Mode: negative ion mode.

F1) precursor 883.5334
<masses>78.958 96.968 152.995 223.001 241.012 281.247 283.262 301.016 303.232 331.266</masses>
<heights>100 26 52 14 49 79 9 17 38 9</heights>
[M-H]- of PI 18:1_20:4, C47H81O13P (rule-based lipid annotation).
Annotated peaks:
301.016 = C4H14O13P-
283.262 = C18H35O2-
281.247 = C18H33O2-
96.968 = H2O4P-
78.958 = O3P-

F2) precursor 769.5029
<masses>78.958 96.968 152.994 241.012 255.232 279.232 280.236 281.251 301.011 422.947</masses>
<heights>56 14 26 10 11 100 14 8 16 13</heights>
Fragments are those of a phosphatidylglycerol (or its isomer BMP). Mass fits PG 18:2_18:2, C42H75O10P, as [M-H]-. Double-bond positions are not determined.
Annotated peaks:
279.232 = C18H31O2-
255.232 = C16H31O2-
96.968 = H2O4P-
78.958 = O3P-

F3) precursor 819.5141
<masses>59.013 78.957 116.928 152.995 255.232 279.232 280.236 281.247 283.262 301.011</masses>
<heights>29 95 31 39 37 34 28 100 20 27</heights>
Ion formula C46H76O10P-; adduct and structure open. Likely class: Glycerophospholipids.
Annotated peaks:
283.262 = C18H35O2-
281.247 = C18H33O2-
279.232 = C18H31O2-
255.232 = C16H31O2-
78.957 = O3P-
59.013 = C2H3O2-

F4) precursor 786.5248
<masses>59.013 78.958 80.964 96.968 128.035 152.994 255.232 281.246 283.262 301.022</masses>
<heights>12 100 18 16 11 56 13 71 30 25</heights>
Lipid PS 36:2 (C42H78NO10P, [M-H]-); chains and positions are not fixed.
Annotated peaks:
283.262 = C18H35O2-
281.246 = C18H33O2-
255.232 = C16H31O2-
128.035 = C5H6NO3-
96.968 = H2O4P-
78.958 = O3P-
59.013 = C2H3O2-

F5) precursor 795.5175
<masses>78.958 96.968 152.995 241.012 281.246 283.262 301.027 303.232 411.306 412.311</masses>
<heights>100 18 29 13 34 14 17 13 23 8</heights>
Level 3: PG 18:1_20:4 | C44H77O10P | [M-H]-. Double-bond positions are not determined.
Annotated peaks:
303.232 = C20H31O2-
283.262 = C18H35O2-
281.246 = C18H33O2-
96.968 = H2O4P-
78.958 = O3P-

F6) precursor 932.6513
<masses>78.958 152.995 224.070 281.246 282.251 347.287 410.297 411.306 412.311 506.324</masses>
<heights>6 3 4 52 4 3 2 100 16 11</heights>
Unknown.

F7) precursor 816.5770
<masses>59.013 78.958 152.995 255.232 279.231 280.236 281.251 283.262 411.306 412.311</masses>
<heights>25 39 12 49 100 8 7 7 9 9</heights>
Ion formula C44H83NO10P-; adduct and structure open. Likely class: Glycerophospholipids.
Annotated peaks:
283.262 = C18H35O2-
279.231 = C18H31O2-
255.232 = C16H31O2-
78.958 = O3P-
59.013 = C2H3O2-

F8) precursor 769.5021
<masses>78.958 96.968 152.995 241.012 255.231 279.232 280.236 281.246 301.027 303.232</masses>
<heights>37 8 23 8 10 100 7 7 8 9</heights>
phosphatidylglycerol (or its isomer BMP); PG 18:2_18:2; C42H75O10P; [M-H]-.
Annotated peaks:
303.232 = C20H31O2-
281.246 = C18H33O2-
255.231 = C16H31O2-
96.968 = H2O4P-
78.958 = O3P-

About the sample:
Organism listed for the study: Rattus norvegicus
Acquired on: Thermo Q Exactive HF-X Orbitrap
Preparation in this study: Cells washed with PBS, quenched in methanol, extracted with methanol:water 4:1 by freeze-thaw, reconstituted in methanol:water 7:3. HSS T3 reversed-phase UPLC, Q Exactive HF-X, positive and negative ESI, full scan m/z 75-1000 with data-dependent MS2.
Sample: method: negative ion mode, reversed phase HSS T3; material: Rat H9C2 cell line; chromatography: Reversed phase; ACQUITY UPLC HSS T3 (100 x 2.1mm,1.8um)
Data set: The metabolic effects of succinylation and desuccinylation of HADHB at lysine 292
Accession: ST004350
